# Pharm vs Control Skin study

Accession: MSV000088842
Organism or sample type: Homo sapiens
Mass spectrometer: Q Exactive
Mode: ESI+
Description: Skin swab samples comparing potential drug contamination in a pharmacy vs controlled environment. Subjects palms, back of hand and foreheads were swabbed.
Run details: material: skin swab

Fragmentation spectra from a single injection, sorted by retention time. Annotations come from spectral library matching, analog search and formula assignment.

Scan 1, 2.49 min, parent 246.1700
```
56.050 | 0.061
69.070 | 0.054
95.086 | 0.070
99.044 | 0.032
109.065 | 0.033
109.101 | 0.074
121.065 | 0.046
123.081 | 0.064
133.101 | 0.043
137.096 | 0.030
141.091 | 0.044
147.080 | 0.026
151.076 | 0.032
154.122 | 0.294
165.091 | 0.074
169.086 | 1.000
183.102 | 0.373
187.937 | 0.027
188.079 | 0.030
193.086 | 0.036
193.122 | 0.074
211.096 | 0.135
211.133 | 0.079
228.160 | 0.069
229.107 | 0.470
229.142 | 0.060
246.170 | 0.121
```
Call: Composition C12H24NO4+; not identified further.
Peak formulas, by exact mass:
- 56.050 C3H6N+
- 69.070 C5H9+
- 95.086 C7H11+
- 109.101 C8H13+
- 121.065 C8H9O+
- 123.081 C8H11O+
- 133.101 C10H13+
- 141.091 C8H13O2+
- 154.122 C9H16NO+
- 165.091 C10H13O2+
- 169.086 C9H13O3+
- 183.102 C10H15O3+
- 193.122 C12H17O2+
- 211.133 C12H19O3+
- 228.160 C12H22NO3+
- 246.170 C12H24NO4+ (precursor)

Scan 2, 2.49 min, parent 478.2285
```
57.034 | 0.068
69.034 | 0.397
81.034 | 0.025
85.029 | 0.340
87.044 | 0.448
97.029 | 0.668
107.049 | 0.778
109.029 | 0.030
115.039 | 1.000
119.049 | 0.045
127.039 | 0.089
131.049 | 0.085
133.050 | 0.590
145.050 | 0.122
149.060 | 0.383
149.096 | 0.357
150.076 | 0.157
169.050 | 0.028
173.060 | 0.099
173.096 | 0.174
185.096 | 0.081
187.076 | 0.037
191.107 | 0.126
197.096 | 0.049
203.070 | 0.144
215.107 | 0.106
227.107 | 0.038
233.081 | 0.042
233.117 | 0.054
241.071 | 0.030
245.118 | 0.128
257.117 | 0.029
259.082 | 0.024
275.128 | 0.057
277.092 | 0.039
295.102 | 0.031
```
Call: Level 2: C21H32O11 | [M+NH4]+ | CC(CCc1ccc(O)cc1)OC1OC(COC2OCC(O)(CO)C2O)C(O)C(O)C1O Stereochemistry is not determined.
Peak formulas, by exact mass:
- 57.034 C3H5O+
- 69.034 C4H5O+
- 81.034 C5H5O+
- 85.029 C4H5O2+
- 87.044 C4H7O2+
- 97.029 C5H5O2+
- 107.049 C7H7O+
- 109.029 C6H5O2+
- 115.039 C5H7O3+
- 119.049 C8H7O+
- 127.039 C6H7O3+
- 131.049 C9H7O+
- 133.050 C5H9O4+
- 145.050 C6H9O4+
- 149.060 C9H9O2+
- 149.096 C10H13O+
- 150.076 C5H12NO4+
- 169.050 C8H9O4+
- 173.060 C11H9O2+
- 173.096 C12H13O+
- 185.096 C13H13O+
- 187.076 C12H11O2+
- 191.107 C12H15O2+
- 197.096 C14H13O+
- 203.070 C12H11O3+
- 215.107 C14H15O2+
- 227.107 C15H15O2+
- 233.081 C13H13O4+
- 233.117 C14H17O3+
- 245.118 C15H17O3+

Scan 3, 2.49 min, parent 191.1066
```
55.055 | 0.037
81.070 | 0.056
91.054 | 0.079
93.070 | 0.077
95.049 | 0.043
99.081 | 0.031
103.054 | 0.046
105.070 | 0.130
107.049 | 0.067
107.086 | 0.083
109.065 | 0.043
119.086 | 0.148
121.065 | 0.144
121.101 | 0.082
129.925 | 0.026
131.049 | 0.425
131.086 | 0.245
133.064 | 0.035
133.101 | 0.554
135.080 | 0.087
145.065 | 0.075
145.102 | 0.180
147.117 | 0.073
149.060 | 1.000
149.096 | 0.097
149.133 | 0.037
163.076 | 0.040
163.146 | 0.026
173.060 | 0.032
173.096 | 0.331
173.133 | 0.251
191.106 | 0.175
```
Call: Composition C12H15O2+; not identified further.
Peak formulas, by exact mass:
- 81.070 C6H9+
- 91.054 C7H7+
- 93.070 C7H9+
- 95.049 C6H7O+
- 103.054 C8H7+
- 105.070 C8H9+
- 107.049 C7H7O+
- 107.086 C8H11+
- 109.065 C7H9O+
- 119.086 C9H11+
- 121.065 C8H9O+
- 121.101 C9H13+
- 131.049 C9H7O+
- 131.086 C10H11+
- 133.101 C10H13+
- 135.080 C9H11O+
- 145.065 C10H9O+
- 145.102 C11H13+
- 147.117 C11H15+
- 149.060 C9H9O2+
- 149.096 C10H13O+
- 173.096 C12H13O+
- 191.106 C12H15O2+ (precursor)

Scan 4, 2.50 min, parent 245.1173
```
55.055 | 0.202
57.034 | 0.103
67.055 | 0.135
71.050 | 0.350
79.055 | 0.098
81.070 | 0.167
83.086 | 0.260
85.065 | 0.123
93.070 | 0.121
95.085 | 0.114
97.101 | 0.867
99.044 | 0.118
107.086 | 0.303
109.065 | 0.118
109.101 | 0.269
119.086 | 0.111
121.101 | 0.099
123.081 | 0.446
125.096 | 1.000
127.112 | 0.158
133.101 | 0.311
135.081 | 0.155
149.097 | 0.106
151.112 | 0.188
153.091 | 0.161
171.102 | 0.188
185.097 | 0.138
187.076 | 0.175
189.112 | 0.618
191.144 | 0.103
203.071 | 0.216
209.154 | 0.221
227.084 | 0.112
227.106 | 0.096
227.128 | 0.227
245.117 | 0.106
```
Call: Composition C15H17O3+; not identified further.
Peak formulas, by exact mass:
- 55.055 C4H7+
- 57.034 C3H5O+
- 67.055 C5H7+
- 71.050 C4H7O+
- 79.055 C6H7+
- 81.070 C6H9+
- 83.086 C6H11+
- 85.065 C5H9O+
- 93.070 C7H9+
- 95.085 C7H11+
- 97.101 C7H13+
- 99.044 C5H7O2+
- 107.086 C8H11+
- 109.065 C7H9O+
- 109.101 C8H13+
- 119.086 C9H11+
- 121.101 C9H13+
- 123.081 C8H11O+
- 125.096 C8H13O+
- 133.101 C10H13+
- 135.081 C9H11O+
- 149.097 C10H13O+
- 153.091 C9H13O2+
- 185.097 C13H13O+
- 187.076 C12H11O2+
- 203.071 C12H11O3+
- 227.106 C15H15O2+
- 245.117 C15H17O3+ (precursor)

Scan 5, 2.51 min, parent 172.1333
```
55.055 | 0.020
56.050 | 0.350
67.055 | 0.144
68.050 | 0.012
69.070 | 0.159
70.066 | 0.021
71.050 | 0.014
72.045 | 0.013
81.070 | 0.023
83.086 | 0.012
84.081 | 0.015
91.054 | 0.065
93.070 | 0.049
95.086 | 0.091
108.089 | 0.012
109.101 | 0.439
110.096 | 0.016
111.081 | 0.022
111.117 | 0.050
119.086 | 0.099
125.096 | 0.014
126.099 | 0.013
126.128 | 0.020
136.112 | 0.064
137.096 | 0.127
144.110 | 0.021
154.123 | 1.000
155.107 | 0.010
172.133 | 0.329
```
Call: Ion C9H18NO2+, likely [M+H]+ of C9H17NO2; structure open.
Peak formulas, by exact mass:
- 56.050 C3H6N+
- 67.055 C5H7+
- 69.070 C5H9+
- 91.054 C7H7+
- 93.070 C7H9+
- 95.086 C7H11+
- 109.101 C8H13+
- 111.117 C8H15+
- 119.086 C9H11+
- 136.112 C9H14N+
- 137.096 C9H13O+
- 154.123 C9H16NO+
- 172.133 C9H18NO2+ (precursor)
